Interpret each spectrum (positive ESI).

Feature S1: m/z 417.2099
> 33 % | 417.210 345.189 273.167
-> C18H34NaO9+; most likely C18H34O9 as [M+Na]+. No structure assigned. Likely class: Carboxylic acids and derivatives. Estimated probability 0.95. Elutes at 6.5 min.
Annotated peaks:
  417.210: precursor
  345.189: C15H30NaO7+ (C3H4O2 lost)
  273.167: C12H26NaO5+ (C6H8O4 lost)
Candidates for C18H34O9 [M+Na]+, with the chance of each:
  O=C(O)CCOCCCOCCCOCCCOCCCOCCC(=O)O (in silico), p=0.15
  C=CCOCCOCCOCCOCCOCCOCCOCCC(=O)O, p=0.08
  not listed, p=0.77

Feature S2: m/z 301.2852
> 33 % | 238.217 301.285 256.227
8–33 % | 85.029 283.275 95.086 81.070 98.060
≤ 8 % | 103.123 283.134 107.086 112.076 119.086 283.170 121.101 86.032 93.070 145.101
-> C17H37N2O2+; most likely C17H36N2O2 as [M+H]+. No structure assigned. Estimated probability 0.85. Elutes at 6.7 min.
Annotated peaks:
  301.285: precursor
  283.275: C17H35N2O+ (H2O lost)
  256.227: C15H30NO2+ (C2H7N lost)
  238.217: C15H28NO+ (C2H9NO lost)
  145.101: C11H13+ (C6H24N2O2 lost)
  121.101: C9H13+ (C8H24N2O2 lost)
  119.086: C9H11+ (C8H26N2O2 lost)
  112.076: C6H10NO+ (C11H27NO lost)
  107.086: C8H11+ (C9H26N2O2 lost)
  103.123: C5H15N2+ (C12H22O2 lost)
  98.060: C5H8NO+
  95.086: C7H11+
  93.070: C7H9+
  85.029: C4H5O2+
  81.070: C6H9+

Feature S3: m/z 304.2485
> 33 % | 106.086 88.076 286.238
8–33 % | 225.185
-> C16H34NO4+; most likely C16H33NO4 as [M+H]+. No structure assigned. Estimated probability 0.98. Elutes at 6.8 min.
Annotated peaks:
  286.238: C16H32NO3+ (H2O lost)
  225.185: C14H25O2+ (C2H9NO2 lost)
  106.086: C4H12NO2+ (C12H22O2 lost)
  88.076: C4H10NO+
Candidates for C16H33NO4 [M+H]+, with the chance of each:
  O=C(CCCCCCCCCCCO)N(CCO)CCO (in silico), p=0.11
  O=C(CCCCCCCCCCCO)OCCNCCO (in silico), p=0.03
  not listed, p=0.86

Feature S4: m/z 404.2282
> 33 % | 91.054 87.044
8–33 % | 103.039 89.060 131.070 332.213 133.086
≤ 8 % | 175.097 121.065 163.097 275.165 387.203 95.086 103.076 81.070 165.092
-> C19H34NO8+; most likely C19H30O8 as [M+NH4]+. No structure assigned. Estimated probability 0.77. Elutes at 6.7 min.
Annotated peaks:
  275.165: C17H23O3+ (C2H11NO5 lost)
  175.097: C8H15O4+
  165.092: C10H13O2+
  163.097: C7H15O4+
  131.070: C6H11O3+
  121.065: C8H9O+
  103.076: C5H11O2+
  103.039: C4H7O3+
  95.086: C7H11+
  91.054: C7H7+
  89.060: C4H9O2+
  87.044: C4H7O2+
  81.070: C6H9+
Candidates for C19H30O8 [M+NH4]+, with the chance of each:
  O=C(COCCOCCOCCOCCOCCO)OCc1ccccc1, p=0.34
  O=C(O)COCCOCCOCCOCCOCCOCc1ccccc1, p=0.28
  not listed, p=0.38

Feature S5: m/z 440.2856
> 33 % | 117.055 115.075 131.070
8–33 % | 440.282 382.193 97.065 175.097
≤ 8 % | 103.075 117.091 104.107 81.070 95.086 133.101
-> C20H42NO9+; most likely C20H38O9 as [M+NH4]+. No structure assigned. Estimated probability 0.90. Elutes at 6.9 min.
Annotated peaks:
  440.282: precursor
  175.097: C8H15O4+
  131.070: C6H11O3+
  117.091: C6H13O2+
  117.055: C5H9O3+
  115.075: C6H11O2+
  103.075: C5H11O2+
  97.065: C6H9O+
  95.086: C7H11+
  81.070: C6H9+

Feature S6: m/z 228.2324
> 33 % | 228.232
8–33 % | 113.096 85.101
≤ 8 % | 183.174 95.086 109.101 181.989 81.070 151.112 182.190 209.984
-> The ion is C14H30NO+. Estimated probability 1.00. Elutes at 7.0 min.
Annotated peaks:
  228.232: precursor
  183.174: C12H23O+ (C2H7N lost)
  182.190: C12H24N+ (C2H6O lost)
  113.096: C7H13O+ (C7H17N lost)
  109.101: C8H13+ (C6H17NO lost)
  95.086: C7H11+ (C7H19NO lost)
  85.101: C6H13+ (C8H17NO lost)
  81.070: C6H9+ (C8H21NO lost)

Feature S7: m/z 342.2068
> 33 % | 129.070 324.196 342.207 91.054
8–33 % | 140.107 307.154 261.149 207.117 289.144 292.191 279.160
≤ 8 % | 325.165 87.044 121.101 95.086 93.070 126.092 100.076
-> The ion is C21H28NO3+. Likely class: Benzene and substituted derivatives. Estimated probability 0.99. Elutes at 6.2 min.
Annotated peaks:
  342.207: precursor
  324.196: C21H26NO2+ (H2O lost)
  292.191: C17H26NO3+ (C4H2 lost)
  261.149: C16H21O3+ (C5H7N lost)
  207.117: C16H15+ (C5H13NO3 lost)
  140.107: C8H14NO+
  129.070: C10H9+
  126.092: C7H12NO+
  121.101: C9H13+
  100.076: C5H10NO+
  95.086: C7H11+
  93.070: C7H9+
  91.054: C7H7+
  87.044: C4H7O2+

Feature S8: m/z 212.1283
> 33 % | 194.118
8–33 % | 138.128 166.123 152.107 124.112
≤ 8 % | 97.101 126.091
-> C11H18NO3+; most likely C11H17NO3 as [M+H]+. No structure assigned. Estimated probability 0.85. Elutes at 6.5 min.
Annotated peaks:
  194.118: C11H16NO2+ (H2O lost)
  166.123: C10H16NO+ (CH2O2 lost)
  152.107: C9H14NO+ (C2H4O2 lost)
  138.128: C9H16N+ (C2H2O3 lost)
  126.091: C7H12NO+ (C4H6O2 lost)
  124.112: C8H14N+ (C3H4O3 lost)
  97.101: C7H13+ (C4H5NO3 lost)

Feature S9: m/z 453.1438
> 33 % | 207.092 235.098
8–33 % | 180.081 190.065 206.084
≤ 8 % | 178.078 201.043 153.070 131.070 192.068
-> The ion is C22H22ClN6O3+. Estimated probability 0.93. Elutes at 7.4 min.
Annotated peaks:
  235.098: C14H11N4+
  207.092: C14H11N2+
  206.084: C14H10N2+•
  201.043: C8H10ClN2O2+
  190.065: C14H8N+
  180.081: C13H10N+
  153.070: C12H9+
  131.070: C6H11O3+

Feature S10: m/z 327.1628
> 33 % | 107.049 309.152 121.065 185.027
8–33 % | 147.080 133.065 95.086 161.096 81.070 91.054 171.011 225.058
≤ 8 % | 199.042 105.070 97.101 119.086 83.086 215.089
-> Best ion formula, uncertain: C17H27O4S+. Estimated probability 0.76. Elutes at 7.7 min.
Annotated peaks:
  309.152: C17H25O3S+ (H2O lost)
  225.058: C11H13O3S+ (C6H14O lost)
  215.089: C14H15S+ (C3H12O4 lost)
  199.042: C9H11O3S+ (C8H16O lost)
  185.027: C8H9O3S+ (C9H18O lost)
  171.011: C7H7O3S+ (C10H20O lost)
  161.096: C11H13O+ (C6H14O3S lost)
  147.080: C10H11O+ (C7H16O3S lost)
  133.065: C9H9O+ (C8H18O3S lost)
  121.065: C8H9O+
  119.086: C9H11+
  107.049: C7H7O+
  105.070: C8H9+
  97.101: C7H13+
  95.086: C7H11+
  91.054: C7H7+
  83.086: C6H11+
  81.070: C6H9+

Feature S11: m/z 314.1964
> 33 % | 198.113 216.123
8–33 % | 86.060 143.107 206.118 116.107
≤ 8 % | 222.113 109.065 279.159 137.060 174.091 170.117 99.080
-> The ion is C16H28NO5+. Estimated probability 0.99. Elutes at 6.2 min.
Annotated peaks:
  279.159: C16H23O4+ (H2O + NH3 lost)
  216.123: C10H18NO4+ (C6H10O lost)
  198.113: C10H16NO3+ (C6H12O2 lost)
  170.117: C9H16NO2+ (C7H12O3 lost)
  143.107: C8H15O2+ (C8H13NO3 lost)
  137.060: C8H9O2+ (C8H19NO3 lost)
  116.107: C6H14NO+ (C10H14O4 lost)
  109.065: C7H9O+
  99.080: C6H11O+
  86.060: C4H8NO+

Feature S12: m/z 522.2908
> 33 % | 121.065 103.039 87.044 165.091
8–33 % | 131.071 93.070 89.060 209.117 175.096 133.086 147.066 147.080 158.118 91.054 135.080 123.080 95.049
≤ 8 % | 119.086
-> C24H44NO11+; most likely C24H40O11 as [M+NH4]+. No structure assigned. Estimated probability 0.99. Elutes at 7.1 min.
Annotated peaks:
  209.117: C12H17O3+
  175.096: C8H15O4+
  165.091: C10H13O2+
  158.118: C8H16NO2+
  147.080: C10H11O+
  147.066: C6H11O4+
  135.080: C9H11O+
  131.071: C6H11O3+
  123.080: C8H11O+
  121.065: C8H9O+
  119.086: C9H11+
  103.039: C4H7O3+
  95.049: C6H7O+
  93.070: C7H9+
  91.054: C7H7+
  89.060: C4H9O2+
  87.044: C4H7O2+
Candidates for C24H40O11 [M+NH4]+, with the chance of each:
  O=C(O)COCCOCCOCCOCCOCCOCCOCCOCCOc1ccccc1, p=0.27
  not listed, p=0.73

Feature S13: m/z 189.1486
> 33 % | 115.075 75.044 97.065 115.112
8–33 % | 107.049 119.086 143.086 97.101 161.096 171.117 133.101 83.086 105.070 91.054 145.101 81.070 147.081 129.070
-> C10H21O3+; most likely C10H20O3 as [M+H]+. No structure assigned. Estimated probability 0.94. Elutes at 7.3 min.
Annotated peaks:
  119.086: C9H11+ (CH10O3 lost)
  115.112: C7H15O+ (C3H6O2 lost)
  115.075: C6H11O2+ (C4H10O lost)
  105.070: C8H9+ (C2H12O3 lost)
  97.101: C7H13+ (C3H8O3 lost)
  97.065: C6H9O+ (C4H12O2 lost)
  91.054: C7H7+ (C3H14O3 lost)
  83.086: C6H11+ (C4H10O3 lost)
  81.070: C6H9+ (C4H12O3 lost)
  75.044: C3H7O2+ (C7H14O lost)

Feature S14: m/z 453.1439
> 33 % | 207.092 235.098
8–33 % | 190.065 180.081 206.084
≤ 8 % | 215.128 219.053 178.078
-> The ion is C22H22ClN6O3+. Estimated probability 0.93. Elutes at 6.5 min.
Annotated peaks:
  235.098: C14H11N4+
  219.053: C8H12ClN2O3+
  207.092: C14H11N2+
  190.065: C14H8N+
  180.081: C13H10N+

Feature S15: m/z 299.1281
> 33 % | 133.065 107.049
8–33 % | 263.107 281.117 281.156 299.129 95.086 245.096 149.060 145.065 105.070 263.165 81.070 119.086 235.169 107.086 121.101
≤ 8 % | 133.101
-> Level 3: C18H18O4 | [M+H]+ | Enterolactone or isomer | O=C1OCC(Cc2cccc(O)c2)C1Cc1cccc(O)c1. Elutes at 7.4 min.
Annotated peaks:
  299.129: precursor
  281.117: C18H17O3+ (H2O lost)
  263.107: C18H15O2+ (2 H2O lost)
  245.096: C18H13O+ (3 H2O lost)
  149.060: C9H9O2+ (C9H10O2 lost)
  145.065: C10H9O+ (C8H10O3 lost)
  133.065: C9H9O+ (C9H10O3 lost)
  107.049: C7H7O+ (C11H12O3 lost)
  105.070: C8H9+ (C10H10O4 lost)

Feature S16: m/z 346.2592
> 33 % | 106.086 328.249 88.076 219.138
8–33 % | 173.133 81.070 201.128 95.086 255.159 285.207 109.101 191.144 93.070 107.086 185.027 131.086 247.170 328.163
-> C18H36NO5+; most likely C18H35NO5 as [M+H]+. No structure assigned. Estimated probability 0.94. Elutes at 7.6 min.
Annotated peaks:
  328.249: C18H34NO4+ (H2O lost)
  285.207: C16H29O4+ (C2H7NO lost)
  247.170: C16H23O2+ (C2H13NO3 lost)
  173.133: C13H17+ (C5H19NO5 lost)
  131.086: C10H11+
  109.101: C8H13+
  107.086: C8H11+
  106.086: C4H12NO2+
  95.086: C7H11+
  93.070: C7H9+
  88.076: C4H10NO+
  81.070: C6H9+

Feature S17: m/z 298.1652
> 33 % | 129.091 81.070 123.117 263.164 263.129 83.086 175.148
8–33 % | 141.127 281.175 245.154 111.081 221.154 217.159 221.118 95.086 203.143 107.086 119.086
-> C15H24NO5+; most likely C15H20O5 as [M+NH4]+. No structure assigned. Estimated probability 0.96. Elutes at 7.7 min.
Annotated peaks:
  263.129: C15H19O4+ (H2O + NH3 lost)
  221.154: C14H21O2+ (CH3NO3 lost)
  221.118: C13H17O3+ (C2H7NO2 lost)
  203.143: C14H19O+ (CH5NO4 lost)
  175.148: C13H19+ (C2H5NO5 lost)
  141.127: C9H17O+ (C6H7NO4 lost)
  129.091: C7H13O2+ (C8H11NO3 lost)
  123.117: C9H15+ (C6H9NO5 lost)
  119.086: C9H11+ (C6H13NO5 lost)
  111.081: C7H11O+ (C8H13NO4 lost)
  107.086: C8H11+ (C7H13NO5 lost)
  95.086: C7H11+
  83.086: C6H11+
  81.070: C6H9+

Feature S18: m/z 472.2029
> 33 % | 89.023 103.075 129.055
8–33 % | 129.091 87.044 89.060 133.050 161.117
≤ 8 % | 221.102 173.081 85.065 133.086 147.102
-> Best ion formula, uncertain: C18H34NO13+. Estimated probability 0.53. Elutes at 6.9 min.
Annotated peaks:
  221.102: C9H17O6+
  173.081: C8H13O4+
  161.117: C8H17O3+
  147.102: C7H15O3+
  133.050: C5H9O4+
  129.091: C7H13O2+
  129.055: C6H9O3+
  103.075: C5H11O2+
  89.060: C4H9O2+
  89.023: C3H5O3+
  87.044: C4H7O2+
  85.065: C5H9O+

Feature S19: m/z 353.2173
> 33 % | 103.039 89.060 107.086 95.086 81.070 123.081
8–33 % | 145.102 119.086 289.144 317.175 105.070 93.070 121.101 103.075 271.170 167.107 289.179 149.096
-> C16H33O8+; most likely C16H32O8 as [M+H]+. No structure assigned. Estimated probability 0.92. Elutes at 6.3 min.
Annotated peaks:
  167.107: C10H15O2+ (C6H18O6 lost)
  149.096: C10H13O+
  145.102: C11H13+
  123.081: C8H11O+
  121.101: C9H13+
  119.086: C9H11+
  107.086: C8H11+
  105.070: C8H9+
  103.075: C5H11O2+
  103.039: C4H7O3+
  95.086: C7H11+
  93.070: C7H9+
  89.060: C4H9O2+
  81.070: C6H9+
Candidates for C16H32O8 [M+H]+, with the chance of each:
  CCCCOCCOCCOCCOCCOCCOCC(=O)O, p=0.29
  not listed, p=0.71

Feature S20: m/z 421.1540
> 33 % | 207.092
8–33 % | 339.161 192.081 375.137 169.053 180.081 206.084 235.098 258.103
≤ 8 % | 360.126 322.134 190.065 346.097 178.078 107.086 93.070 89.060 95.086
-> Level 3: C22H21ClN6O | [M+H]+ | Losartan Carboxaldehyde or isomer | CCCCc1nc(Cl)c(C=O)n1Cc1ccc(-c2ccccc2-c2nn[nH]n2)cc1. Elutes at 7.0 min.
Annotated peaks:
  339.161: C22H19N4+ (H3ClN2O lost)
  258.103: C17H12N3+ (C5H10ClN3O lost)
  235.098: C14H11N4+ (C8H11ClN2O lost)
  207.092: C14H11N2+
  206.084: C14H10N2+•
  192.081: C14H10N+
  190.065: C14H8N+
  180.081: C13H10N+
  169.053: C8H10ClN2+

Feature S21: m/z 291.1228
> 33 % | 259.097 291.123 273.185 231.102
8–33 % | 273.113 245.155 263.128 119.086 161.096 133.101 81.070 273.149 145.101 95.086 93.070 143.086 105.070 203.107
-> The ion is C16H19O5+. Estimated probability 0.99. Elutes at 7.8 min.
Annotated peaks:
  291.123: precursor
  273.113: C16H17O4+ (H2O lost)
  263.128: C15H19O4+ (CO lost)
  259.097: C15H15O4+ (CH4O lost)
  231.102: C14H15O3+ (C2H4O2 lost)
  203.107: C13H15O2+ (C3H4O3 lost)
  161.096: C11H13O+ (C5H6O4 lost)
  145.101: C11H13+ (C5H6O5 lost)
  143.086: C11H11+ (C5H8O5 lost)
  119.086: C9H11+ (C7H8O5 lost)
  105.070: C8H9+ (C8H10O5 lost)
  95.086: C7H11+ (C9H8O5 lost)
  93.070: C7H9+ (C9H10O5 lost)
  81.070: C6H9+

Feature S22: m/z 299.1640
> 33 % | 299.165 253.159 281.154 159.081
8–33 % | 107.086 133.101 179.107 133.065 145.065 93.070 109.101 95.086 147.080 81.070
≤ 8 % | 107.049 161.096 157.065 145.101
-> The ion is C19H23O3+. Estimated probability 1.00. Elutes at 7.8 min.
Annotated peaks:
  299.165: precursor
  281.154: C19H21O2+ (H2O lost)
  253.159: C18H21O+ (CH2O2 lost)
  179.107: C11H15O2+ (C8H8O lost)
  161.096: C11H13O+ (C8H10O2 lost)
  159.081: C11H11O+ (C8H12O2 lost)
  157.065: C11H9O+ (C8H14O2 lost)
  147.080: C10H11O+ (C9H12O2 lost)
  145.101: C11H13+ (C8H10O3 lost)
  145.065: C10H9O+ (C9H14O2 lost)
  133.065: C9H9O+ (C10H14O2 lost)
  109.101: C8H13+ (C11H10O3 lost)
  107.086: C8H11+ (C11H12O3 lost)
  107.049: C7H7O+ (C12H16O2 lost)
  95.086: C7H11+
  93.070: C7H9+
  81.070: C6H9+
Candidates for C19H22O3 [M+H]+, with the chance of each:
  CC12CCC3c4ccc(O)cc4CCC3C1CC=C2C(=O)O, p=0.09
  CC12C=CC(=O)C=C1C1CC1C1C2CCC2(C)C(=O)OCC12, p=0.04
  not listed, p=0.87

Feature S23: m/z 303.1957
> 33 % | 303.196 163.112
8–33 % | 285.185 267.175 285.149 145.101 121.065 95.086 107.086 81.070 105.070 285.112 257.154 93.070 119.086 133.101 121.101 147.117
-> The ion is C19H27O3+. Estimated probability 1.00. Elutes at 7.5 min.
Annotated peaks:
  303.196: precursor
  285.185: C19H25O2+ (H2O lost)
  267.175: C19H23O+ (2 H2O lost)
  257.154: C17H21O2+ (C2H6O lost)
  163.112: C11H15O+ (C8H12O2 lost)
  147.117: C11H15+ (C8H12O3 lost)
  145.101: C11H13+ (C8H14O3 lost)
  121.101: C9H13+ (C10H14O3 lost)
  121.065: C8H9O+ (C11H18O2 lost)
  119.086: C9H11+ (C10H16O3 lost)
  107.086: C8H11+ (C11H16O3 lost)
  105.070: C8H9+ (C11H18O3 lost)
  95.086: C7H11+
  93.070: C7H9+
  81.070: C6H9+

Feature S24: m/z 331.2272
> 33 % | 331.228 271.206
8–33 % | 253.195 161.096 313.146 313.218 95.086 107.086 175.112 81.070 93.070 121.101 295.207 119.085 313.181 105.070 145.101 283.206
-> The ion is C21H31O3+. Estimated probability 1.00. Elutes at 6.7 min.
Annotated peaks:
  331.228: precursor
  295.207: C21H27O+ (2 H2O lost)
  283.206: C20H27O+ (CH4O2 lost)
  271.206: C19H27O+ (C2H4O2 lost)
  253.195: C19H25+ (C2H6O3 lost)
  175.112: C12H15O+ (C9H16O2 lost)
  161.096: C11H13O+ (C10H18O2 lost)
  145.101: C11H13+ (C10H18O3 lost)
  121.101: C9H13+
  119.085: C9H11+
  107.086: C8H11+
  105.070: C8H9+
  95.086: C7H11+
  93.070: C7H9+
  81.070: C6H9+
Candidates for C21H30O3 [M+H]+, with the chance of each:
  CC(=O)OC1CCC2(C)C(CCC3C4=CCC(=O)C4(C)CCC32)C1, p=0.10
  CC(=O)OC1CCC2(C)C(CCC3C4=CC(=O)CC4(C)CCC32)C1, p=0.07
  CC(=O)OC1CCC2(C)C(CCC3C4CCC(=O)C(C)=C4CC32)C1, p=0.05
  CC(=O)OC1CCC2(C)C3=CC(=O)C4(C)CCCC4C3CCC2C1, p=0.04
  not listed, p=0.74

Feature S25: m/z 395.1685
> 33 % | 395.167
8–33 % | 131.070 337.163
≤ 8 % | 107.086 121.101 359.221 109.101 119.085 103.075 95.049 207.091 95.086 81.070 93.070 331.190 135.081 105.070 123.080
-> C18H28NaO8+; most likely C18H28O8 as [M+Na]+. No structure assigned. Another ion of the same compound would help confirm this. Estimated probability 0.91. Elutes at 6.8 min.
Annotated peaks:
  395.167: precursor
  337.163: C16H26NaO6+ (C2H2O2 lost)
  135.081: C9H11O+
  131.070: C6H11O3+
  123.080: C8H11O+
  121.101: C9H13+
  119.085: C9H11+
  109.101: C8H13+
  107.086: C8H11+
  105.070: C8H9+
  103.075: C5H11O2+
  95.086: C7H11+
  95.049: C6H7O+
  93.070: C7H9+
  81.070: C6H9+

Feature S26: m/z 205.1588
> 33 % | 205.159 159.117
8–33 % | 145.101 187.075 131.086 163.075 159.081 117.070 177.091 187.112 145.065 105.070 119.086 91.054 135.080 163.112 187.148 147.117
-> The ion is C14H21O+. Estimated probability 1.00. Elutes at 6.6 min.
Annotated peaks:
  205.159: precursor
  187.148: C14H19+ (H2O lost)
  163.112: C11H15O+ (C3H6 lost)
  159.117: C12H15+ (C2H6O lost)
  147.117: C11H15+ (C3H6O lost)
  145.101: C11H13+ (C3H8O lost)
  135.080: C9H11O+ (C5H10 lost)
  131.086: C10H11+ (C4H10O lost)
  119.086: C9H11+ (C5H10O lost)
  117.070: C9H9+ (C5H12O lost)
  105.070: C8H9+ (C6H12O lost)
  91.054: C7H7+ (C7H14O lost)

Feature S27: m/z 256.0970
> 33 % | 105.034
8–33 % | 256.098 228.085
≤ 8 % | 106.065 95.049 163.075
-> The ion is C15H14NO3+. Estimated probability 1.00. Elutes at 7.5 min.
Annotated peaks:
  256.098: precursor
  163.075: C10H11O2+ (C5H3NO lost)
  106.065: C7H8N+ (C8H6O3 lost)
  105.034: C7H5O+ (C8H9NO2 lost)
  95.049: C6H7O+ (C9H7NO2 lost)

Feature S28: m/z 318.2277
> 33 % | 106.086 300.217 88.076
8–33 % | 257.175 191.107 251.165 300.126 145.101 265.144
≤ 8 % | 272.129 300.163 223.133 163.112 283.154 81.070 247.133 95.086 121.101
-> C16H32NO5+; most likely C16H31NO5 as [M+H]+. No structure assigned. Estimated probability 0.94. Elutes at 6.3 min.
Annotated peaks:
  300.217: C16H30NO4+ (H2O lost)
  257.175: C14H25O4+ (C2H7NO lost)
  251.165: C15H23O3+ (CH9NO2 lost)
  223.133: C13H19O3+ (C3H13NO2 lost)
  163.112: C11H15O+ (C5H17NO4 lost)
  145.101: C11H13+ (C5H19NO5 lost)
  121.101: C9H13+ (C7H19NO5 lost)
  106.086: C4H12NO2+
  95.086: C7H11+
  88.076: C4H10NO+
  81.070: C6H9+

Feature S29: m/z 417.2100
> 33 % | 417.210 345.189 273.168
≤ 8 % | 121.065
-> C18H34NaO9+; most likely C18H34O9 as [M+Na]+. No structure assigned. Likely class: Carboxylic acids and derivatives. Estimated probability 0.94. Elutes at 6.9 min.
Annotated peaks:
  417.210: precursor
  345.189: C15H30NaO7+ (C3H4O2 lost)
  273.168: C12H26NaO5+ (C6H8O4 lost)
  121.065: C8H9O+
Candidates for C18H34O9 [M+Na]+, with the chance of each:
  O=C(O)CCOCCCOCCCOCCCOCCCOCCC(=O)O (in silico), p=0.15
  C=CCOCCOCCOCCOCCOCCOCCOCCC(=O)O, p=0.08
  not listed, p=0.77

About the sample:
Source given for the study: environmental samples
MS platform: Q Exactive
Material: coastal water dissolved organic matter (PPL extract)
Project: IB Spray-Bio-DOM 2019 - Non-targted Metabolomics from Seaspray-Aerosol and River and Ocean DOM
